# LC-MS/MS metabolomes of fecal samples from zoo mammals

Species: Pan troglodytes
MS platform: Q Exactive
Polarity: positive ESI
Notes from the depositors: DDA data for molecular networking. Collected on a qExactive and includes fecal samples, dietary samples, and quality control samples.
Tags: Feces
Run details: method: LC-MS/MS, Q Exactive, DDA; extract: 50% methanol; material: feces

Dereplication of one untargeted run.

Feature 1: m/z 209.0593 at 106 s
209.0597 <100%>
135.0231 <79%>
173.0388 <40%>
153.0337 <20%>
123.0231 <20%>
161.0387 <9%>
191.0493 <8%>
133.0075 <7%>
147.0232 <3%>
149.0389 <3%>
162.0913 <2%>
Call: The ion is best explained as C14H9O2+.

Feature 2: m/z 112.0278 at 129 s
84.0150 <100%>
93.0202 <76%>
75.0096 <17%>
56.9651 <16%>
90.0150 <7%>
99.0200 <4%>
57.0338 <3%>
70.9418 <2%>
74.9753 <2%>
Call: No confident match or formula.

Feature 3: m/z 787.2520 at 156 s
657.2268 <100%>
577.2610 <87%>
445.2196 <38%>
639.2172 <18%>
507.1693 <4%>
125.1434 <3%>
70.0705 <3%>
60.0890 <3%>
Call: No confident match or formula.

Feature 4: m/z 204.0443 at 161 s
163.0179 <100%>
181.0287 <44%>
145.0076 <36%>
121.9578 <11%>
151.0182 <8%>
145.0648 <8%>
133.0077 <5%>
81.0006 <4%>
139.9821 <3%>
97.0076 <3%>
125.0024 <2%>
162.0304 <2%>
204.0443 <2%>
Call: Unassigned.

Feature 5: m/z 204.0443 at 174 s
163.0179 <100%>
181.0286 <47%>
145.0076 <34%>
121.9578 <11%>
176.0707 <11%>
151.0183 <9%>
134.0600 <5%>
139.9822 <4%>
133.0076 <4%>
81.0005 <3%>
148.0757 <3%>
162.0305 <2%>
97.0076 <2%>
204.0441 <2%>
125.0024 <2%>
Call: Unknown.

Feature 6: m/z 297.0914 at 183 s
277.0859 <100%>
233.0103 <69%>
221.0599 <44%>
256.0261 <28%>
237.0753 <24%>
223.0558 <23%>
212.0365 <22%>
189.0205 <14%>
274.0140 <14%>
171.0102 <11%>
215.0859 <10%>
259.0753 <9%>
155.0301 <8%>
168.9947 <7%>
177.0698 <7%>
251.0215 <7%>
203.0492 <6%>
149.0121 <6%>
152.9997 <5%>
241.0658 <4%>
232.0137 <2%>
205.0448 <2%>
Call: No annotation.

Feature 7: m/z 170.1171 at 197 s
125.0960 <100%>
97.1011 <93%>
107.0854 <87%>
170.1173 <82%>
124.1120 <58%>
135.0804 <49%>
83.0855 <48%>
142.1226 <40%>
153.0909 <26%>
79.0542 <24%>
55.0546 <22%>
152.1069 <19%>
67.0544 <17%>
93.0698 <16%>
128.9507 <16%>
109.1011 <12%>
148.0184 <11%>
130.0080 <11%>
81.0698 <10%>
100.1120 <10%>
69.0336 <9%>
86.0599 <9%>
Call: Ion formula C9H16NO2+; adduct and structure open. Estimated probability 1.00.

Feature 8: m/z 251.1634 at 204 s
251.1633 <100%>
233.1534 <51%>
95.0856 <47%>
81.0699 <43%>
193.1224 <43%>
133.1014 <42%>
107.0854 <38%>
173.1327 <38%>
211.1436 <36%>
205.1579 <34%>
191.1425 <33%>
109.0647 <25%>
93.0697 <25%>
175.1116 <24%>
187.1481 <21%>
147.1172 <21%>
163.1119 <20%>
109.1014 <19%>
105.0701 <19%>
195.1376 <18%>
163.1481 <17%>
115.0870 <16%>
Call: Ion formula C15H23O3+; adduct and structure open. Estimated probability 1.00.

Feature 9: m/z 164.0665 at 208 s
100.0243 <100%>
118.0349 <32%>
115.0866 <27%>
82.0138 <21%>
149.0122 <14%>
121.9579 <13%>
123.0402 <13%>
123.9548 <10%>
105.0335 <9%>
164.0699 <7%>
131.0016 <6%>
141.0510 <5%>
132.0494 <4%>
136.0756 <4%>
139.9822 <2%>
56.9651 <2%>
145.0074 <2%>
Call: Unassigned.

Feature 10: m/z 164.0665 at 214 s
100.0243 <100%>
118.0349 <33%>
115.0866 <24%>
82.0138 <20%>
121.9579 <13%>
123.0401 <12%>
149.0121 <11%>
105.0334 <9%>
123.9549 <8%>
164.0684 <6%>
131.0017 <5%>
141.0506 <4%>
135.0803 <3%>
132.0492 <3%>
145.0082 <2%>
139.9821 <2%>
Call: No confident match or formula.

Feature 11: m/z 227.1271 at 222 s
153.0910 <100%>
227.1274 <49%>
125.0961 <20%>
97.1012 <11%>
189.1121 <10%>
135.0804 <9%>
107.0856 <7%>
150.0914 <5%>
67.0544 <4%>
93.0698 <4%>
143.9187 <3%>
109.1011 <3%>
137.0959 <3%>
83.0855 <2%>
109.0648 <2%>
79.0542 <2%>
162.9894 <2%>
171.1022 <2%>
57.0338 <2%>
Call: Ion formula C12H19O4+; adduct and structure open. Estimated probability 0.99.
